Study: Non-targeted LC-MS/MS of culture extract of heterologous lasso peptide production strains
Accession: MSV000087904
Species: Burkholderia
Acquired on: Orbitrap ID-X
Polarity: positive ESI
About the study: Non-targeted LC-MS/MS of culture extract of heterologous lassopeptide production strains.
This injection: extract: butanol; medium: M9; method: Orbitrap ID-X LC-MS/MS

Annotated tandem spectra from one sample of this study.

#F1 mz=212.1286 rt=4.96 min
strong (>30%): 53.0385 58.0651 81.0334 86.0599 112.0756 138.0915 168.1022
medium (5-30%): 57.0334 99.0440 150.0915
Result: Ion formula C11H18NO3+; adduct and structure open.
Peak formulas, by exact mass: m/z 53.0385 C4H5+; m/z 57.0334 C3H5O+; m/z 58.0651 C3H8N+; m/z 81.0334 C5H5O+; m/z 86.0599 C4H8NO+; m/z 99.0440 C5H7O2+; m/z 112.0756 C6H10NO+; m/z 138.0915 C8H12NO+ (C3H6O2 lost); m/z 150.0915 C9H12NO+ (C2H6O2 lost); m/z 168.1022 C9H14NO2+ (C2H4O lost)

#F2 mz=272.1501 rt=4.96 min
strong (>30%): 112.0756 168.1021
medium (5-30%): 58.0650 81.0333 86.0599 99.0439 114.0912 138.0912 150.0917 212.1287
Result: Ion formula C13H22NO5+; adduct and structure open.
Peak formulas, by exact mass: m/z 58.0650 C3H8N+; m/z 81.0333 C5H5O+; m/z 86.0599 C4H8NO+; m/z 99.0439 C5H7O2+; m/z 112.0756 C6H10NO+; m/z 114.0912 C6H12NO+; m/z 138.0912 C8H12NO+; m/z 150.0917 C9H12NO+; m/z 168.1021 C9H14NO2+; m/z 212.1287 C11H18NO3+ (C2H4O2 lost)

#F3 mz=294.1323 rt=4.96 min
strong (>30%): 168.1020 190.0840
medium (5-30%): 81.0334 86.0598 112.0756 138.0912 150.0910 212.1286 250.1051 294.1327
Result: Ion formula C13H21NNaO5+; adduct and structure open. Another ion of the same compound would help confirm this.
Peak formulas, by exact mass: m/z 81.0334 C5H5O+; m/z 86.0598 C4H8NO+; m/z 112.0756 C6H10NO+; m/z 138.0912 C8H12NO+; m/z 150.0910 C9H12NO+; m/z 168.1020 C9H14NO2+; m/z 190.0840 C9H13NNaO2+; m/z 212.1286 C11H18NO3+ (C2H3NaO2 lost); m/z 250.1051 C11H17NNaO4+ (C2H4O lost); m/z 294.1327 C13H21NNaO5+ (precursor)

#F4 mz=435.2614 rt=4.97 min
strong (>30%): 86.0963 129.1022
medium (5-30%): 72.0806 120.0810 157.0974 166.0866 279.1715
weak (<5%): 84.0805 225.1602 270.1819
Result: Likely formula C22H34N4O5 ([M+H]+, ion C22H35N4O5+).
Chance of each structure for C22H34N4O5 [M+H]+: 0.14 CC(C)CC(NC(=O)CNC(=O)C(N)C(C)C)C(=O)NC(Cc1ccccc1)C(=O)O (in silico); 0.86 something else
Peak formulas, by exact mass: m/z 72.0806 C4H10N+; m/z 86.0963 C5H12N+; m/z 120.0810 C8H10N+; m/z 129.1022 C6H13N2O+; m/z 157.0974 C7H13N2O2+; m/z 166.0866 C9H12NO2+; m/z 270.1819 C13H24N3O3+

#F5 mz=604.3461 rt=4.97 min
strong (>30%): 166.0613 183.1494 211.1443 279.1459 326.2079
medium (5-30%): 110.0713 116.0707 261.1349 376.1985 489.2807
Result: Likely formula C29H45N7O7 ([M+H]+, ion C29H46N7O7+).
Peak formulas, by exact mass: m/z 110.0713 C5H8N3+; m/z 116.0707 C5H10NO2+; m/z 166.0613 C7H8N3O2+; m/z 183.1494 C10H19N2O+; m/z 211.1443 C11H19N2O2+; m/z 261.1349 C13H17N4O2+; m/z 279.1459 C13H19N4O3+; m/z 376.1985 C18H26N5O4+; m/z 489.2807 C24H37N6O5+

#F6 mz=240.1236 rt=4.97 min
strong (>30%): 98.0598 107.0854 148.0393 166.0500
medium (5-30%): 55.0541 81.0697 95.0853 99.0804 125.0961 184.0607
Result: Likely formula C12H17NO4 ([M+H]+, ion C12H18NO4+).
Peak formulas, by exact mass: m/z 55.0541 C4H7+; m/z 81.0697 C6H9+; m/z 95.0853 C7H11+; m/z 98.0598 C5H8NO+; m/z 99.0804 C6H11O+; m/z 107.0854 C8H11+; m/z 125.0961 C8H13O+; m/z 166.0500 C8H8NO3+ (C4H10O lost); m/z 184.0607 C8H10NO4+ (C4H8 lost)

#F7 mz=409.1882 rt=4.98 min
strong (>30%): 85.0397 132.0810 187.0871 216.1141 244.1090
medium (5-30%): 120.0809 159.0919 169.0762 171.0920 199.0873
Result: Ion formula C22H25N4O4+; adduct and structure open.
Peak formulas, by exact mass: m/z 85.0397 C3H5N2O+; m/z 120.0809 C8H10N+; m/z 132.0810 C9H10N+; m/z 159.0919 C10H11N2+; m/z 169.0762 C11H9N2+; m/z 171.0920 C11H11N2+; m/z 187.0871 C11H11N2O+; m/z 199.0873 C12H11N2O+; m/z 244.1090 C13H14N3O2+

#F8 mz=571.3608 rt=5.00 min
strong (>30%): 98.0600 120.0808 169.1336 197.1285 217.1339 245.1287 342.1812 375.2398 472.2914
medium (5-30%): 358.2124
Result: Likely formula C30H46N6O5 ([M+H]+, ion C30H47N6O5+).
Peak formulas, by exact mass: m/z 98.0600 C5H8NO+; m/z 120.0808 C8H10N+; m/z 169.1336 C9H17N2O+; m/z 197.1285 C10H17N2O2+; m/z 217.1339 C13H17N2O+; m/z 245.1287 C14H17N2O2+; m/z 342.1812 C19H24N3O3+; m/z 358.2124 C20H28N3O3+; m/z 375.2398 C20H31N4O3+; m/z 472.2914 C25H38N5O4+ (C5H9NO lost)

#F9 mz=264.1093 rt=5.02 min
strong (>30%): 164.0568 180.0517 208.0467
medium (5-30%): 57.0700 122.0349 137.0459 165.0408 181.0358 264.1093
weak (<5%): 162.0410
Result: Likely formula C11H13N5O3 ([M+H]+, ion C11H14N5O3+).
Peak formulas, by exact mass: m/z 57.0700 C4H9+; m/z 122.0349 C5H4N3O+; m/z 137.0459 C5H5N4O+; m/z 164.0568 C6H6N5O+; m/z 165.0408 C6H5N4O2+ (C5H9NO lost); m/z 180.0517 C6H6N5O2+ (C5H8O lost); m/z 181.0358 C6H5N4O3+ (C5H9N lost); m/z 208.0467 C7H6N5O3+ (C4H8 lost); m/z 264.1093 C11H14N5O3+ (precursor)

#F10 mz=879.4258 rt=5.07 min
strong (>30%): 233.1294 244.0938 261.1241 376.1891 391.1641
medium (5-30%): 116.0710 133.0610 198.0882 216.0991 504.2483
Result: Likely formula C43H58N8O12 ([M+H]+, ion C43H59N8O12+).
Peak formulas, by exact mass: m/z 116.0710 C5H10NO2+; m/z 133.0610 C4H9N2O3+; m/z 198.0882 C8H12N3O3+; m/z 216.0991 C9H10N7+; m/z 233.1294 C13H17N2O2+; m/z 261.1241 C14H17N2O3+; m/z 376.1891 C20H22N7O+; m/z 504.2483 C29H34N3O5+

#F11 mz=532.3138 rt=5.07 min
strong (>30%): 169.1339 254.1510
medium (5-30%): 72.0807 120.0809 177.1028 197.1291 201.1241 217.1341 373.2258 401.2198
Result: Likely formula C27H41N5O6 ([M+H]+, ion C27H42N5O6+). Class: Polypeptides.
Peak formulas, by exact mass: m/z 72.0807 C4H10N+; m/z 120.0809 C8H10N+; m/z 169.1339 C9H17N2O+; m/z 177.1028 C10H13N2O+; m/z 197.1291 C10H17N2O2+; m/z 201.1241 C9H17N2O3+; m/z 217.1341 C13H17N2O+; m/z 254.1510 C14H22O4+•; m/z 373.2258 C22H31NO4+•

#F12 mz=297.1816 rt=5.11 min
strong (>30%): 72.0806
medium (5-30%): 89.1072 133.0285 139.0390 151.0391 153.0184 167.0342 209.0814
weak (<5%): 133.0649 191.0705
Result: Likely formula C15H24N2O4 ([M+H]+, ion C15H25N2O4+).
Peak formulas, by exact mass: m/z 72.0806 C4H10N+; m/z 89.1072 C4H13N2+; m/z 133.0285 C8H5O2+; m/z 139.0390 C7H7O3+; m/z 151.0391 C8H7O3+; m/z 153.0184 C7H5O4+; m/z 167.0342 C8H7O4+; m/z 209.0814 C11H13O4+ (C4H12N2 lost)

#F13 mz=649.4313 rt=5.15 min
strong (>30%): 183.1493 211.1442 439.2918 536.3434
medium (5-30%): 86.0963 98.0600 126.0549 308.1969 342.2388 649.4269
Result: Likely formula C33H56N6O7 ([M+H]+, ion C33H57N6O7+).
Peak formulas, by exact mass: m/z 86.0963 C5H12N+; m/z 98.0600 C5H8NO+; m/z 126.0549 C6H8NO2+; m/z 183.1493 C10H19N2O+; m/z 211.1442 C11H19N2O2+; m/z 308.1969 C16H26N3O3+; m/z 342.2388 C17H32N3O4+; m/z 439.2918 C22H39N4O5+; m/z 536.3434 C27H46N5O6+; m/z 649.4269 C33H57N6O7+ (precursor)

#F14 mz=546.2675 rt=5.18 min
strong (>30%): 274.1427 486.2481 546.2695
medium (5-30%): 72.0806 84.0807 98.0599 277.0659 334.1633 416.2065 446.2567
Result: Likely formula C27H41NO9 ([M+Na]+, ion C27H41NNaO9+).
Peak formulas, by exact mass: m/z 72.0806 C4H10N+; m/z 84.0807 C5H10N+; m/z 98.0599 C5H8NO+; m/z 334.1633 C16H25NNaO5+; m/z 416.2065 C23H30NO6+; m/z 546.2695 C27H41NNaO9+ (precursor)

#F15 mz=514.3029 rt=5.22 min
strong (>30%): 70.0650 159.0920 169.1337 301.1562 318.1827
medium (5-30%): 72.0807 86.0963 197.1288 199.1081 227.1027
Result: Likely formula C27H39N5O5 ([M+H]+, ion C27H40N5O5+).
Peak formulas, by exact mass: m/z 70.0650 C4H8N+; m/z 72.0807 C4H10N+; m/z 86.0963 C5H12N+; m/z 159.0920 C10H11N2+; m/z 169.1337 C9H17N2O+; m/z 197.1288 C10H17N2O2+; m/z 199.1081 C9H15N2O3+; m/z 227.1027 C10H15N2O4+

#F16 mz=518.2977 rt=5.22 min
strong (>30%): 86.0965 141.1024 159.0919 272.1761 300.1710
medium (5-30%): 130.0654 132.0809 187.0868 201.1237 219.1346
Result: Likely formula C26H39N5O6 ([M+H]+, ion C26H40N5O6+).
Peak formulas, by exact mass: m/z 86.0965 C5H12N+; m/z 130.0654 C9H8N+; m/z 132.0809 C9H10N+; m/z 141.1024 C7H13N2O+; m/z 159.0919 C10H11N2+; m/z 187.0868 C11H11N2O+; m/z 201.1237 C9H17N2O3+; m/z 219.1346 C9H19N2O4+; m/z 272.1761 C16H22N3O+; m/z 300.1710 C17H22N3O2+

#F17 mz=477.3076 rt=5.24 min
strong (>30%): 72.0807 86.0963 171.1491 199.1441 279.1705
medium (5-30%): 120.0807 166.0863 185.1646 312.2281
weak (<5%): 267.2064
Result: Likely formula C25H40N4O5 ([M+H]+, ion C25H41N4O5+).
Chance of each structure for C25H40N4O5 [M+H]+: 0.17 CC(C)CC(NC(=O)C(NC(=O)C(N)C(C)C)C(C)C)C(=O)NC(Cc1ccccc1)C(=O)O (in silico); 0.83 something else
Peak formulas, by exact mass: m/z 72.0807 C4H10N+; m/z 86.0963 C5H12N+; m/z 120.0807 C8H10N+; m/z 166.0863 C9H12NO2+; m/z 171.1491 C9H19N2O+; m/z 185.1646 C10H21N2O+; m/z 199.1441 C10H19N2O2+; m/z 279.1705 C15H23N2O3+; m/z 312.2281 C16H30N3O3+

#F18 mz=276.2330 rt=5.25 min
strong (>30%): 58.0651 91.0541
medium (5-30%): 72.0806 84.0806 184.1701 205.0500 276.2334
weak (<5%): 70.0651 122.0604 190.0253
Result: Ion formula C18H30NO+; adduct and structure open. Class: Benzene and substituted derivatives.
Peak formulas, by exact mass: m/z 58.0651 C3H8N+; m/z 72.0806 C4H10N+; m/z 84.0806 C5H10N+; m/z 91.0541 C7H7+; m/z 184.1701 C11H22NO+ (C7H8 lost); m/z 276.2334 C18H30NO+ (precursor)

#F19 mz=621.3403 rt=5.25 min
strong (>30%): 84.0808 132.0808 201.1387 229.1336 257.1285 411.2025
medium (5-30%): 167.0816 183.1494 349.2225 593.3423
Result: Likely formula C33H44N6O6 ([M+H]+, ion C33H45N6O6+). Class: Carboxylic acids and derivatives.
Peak formulas, by exact mass: m/z 84.0808 C5H10N+; m/z 132.0808 C9H10N+; m/z 167.0816 C8H11N2O2+; m/z 183.1494 C10H19N2O+; m/z 201.1387 C13H17N2+; m/z 229.1336 C14H17N2O+; m/z 257.1285 C15H17N2O2+; m/z 349.2225 C18H29N4O3+; m/z 411.2025 C22H27N4O4+

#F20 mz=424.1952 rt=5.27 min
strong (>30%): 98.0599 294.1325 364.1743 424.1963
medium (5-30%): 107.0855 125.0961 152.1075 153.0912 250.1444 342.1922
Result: Ion formula C19H31NNaO8+; adduct and structure open. Another ion of the same compound would help confirm this.
Peak formulas, by exact mass: m/z 98.0599 C5H8NO+; m/z 107.0855 C8H11+; m/z 125.0961 C8H13O+; m/z 152.1075 C9H14NO+; m/z 153.0912 C9H13O2+; m/z 250.1444 C14H20NO3+; m/z 294.1325 C15H20NO5+; m/z 342.1922 C17H28NO6+ (C2H3NaO2 lost); m/z 424.1963 C19H31NNaO8+ (precursor)
